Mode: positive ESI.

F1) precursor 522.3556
[{"mz": 60.0814, "int": 583} [C3H10N+]  {"mz": 86.0968, "int": 2915} [C5H12N+]  {"mz": 104.1072, "int": 569} [C5H14NO+]  {"mz": 124.9998, "int": 1995} [C2H6O4P+]  {"mz": 184.0732, "int": 10000} [C5H15NO4P+]  {"mz": 522.3549, "int": 422} [precursor]]
Interpretation: Lipid: LPC 18:1 (C26H52NO7P, [M+H]+). Eluted at 6.6 min.

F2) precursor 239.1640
[{"mz": 81.0704, "int": 401} [C6H9+]  {"mz": 89.0601, "int": 508}  {"mz": 95.0860, "int": 536} [C7H11+]  {"mz": 109.0651, "int": 735} [C7H9O+]  {"mz": 119.0857, "int": 450} [C9H11+]  {"mz": 123.0806, "int": 1278} [C8H11O+]  {"mz": 179.1430, "int": 10000} [C12H19O+ loss of C2H4O2]  {"mz": 193.1588, "int": 705} [C13H21O+ loss of CH2O2]  {"mz": 239.1640, "int": 4309} [precursor]]
Interpretation: Composition C14H23O3+; not identified further. Eluted at 6.6 min.

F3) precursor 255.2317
[{"mz": 55.0550, "int": 5679} [C4H7+]  {"mz": 57.0706, "int": 10000} [C4H9+]  {"mz": 69.0704, "int": 8037} [C5H9+]  {"mz": 71.0862, "int": 3613} [C5H11+]  {"mz": 81.0703, "int": 5962} [C6H9+]  {"mz": 83.0861, "int": 6450} [C6H11+]  {"mz": 95.0859, "int": 5742} [C7H11+]  {"mz": 97.1016, "int": 3372} [C7H13+]  {"mz": 109.1015, "int": 4053} [C8H13+]  {"mz": 121.1013, "int": 3665} [C9H13+]  {"mz": 135.1170, "int": 3638} [C10H15+]  {"mz": 149.1324, "int": 4846}  {"mz": 195.1378, "int": 6177}  {"mz": 219.2105, "int": 5601} [C16H27+ loss of 2 H2O]]
Interpretation: Composition C16H31O2+; not identified further. Class: Fatty Acyls. Eluted at 6.6 min.

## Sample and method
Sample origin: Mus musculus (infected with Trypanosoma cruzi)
Instrument: Q Exactive
Health: acute Chagas disease
Material: blood plasma
Latitude and longitude as deposited: 35.19 N, 97.44 W
Extract: methanol (100%)
Treatment: benznidazole
Method: polar C18, positive mode, Q Exactive
Dataset: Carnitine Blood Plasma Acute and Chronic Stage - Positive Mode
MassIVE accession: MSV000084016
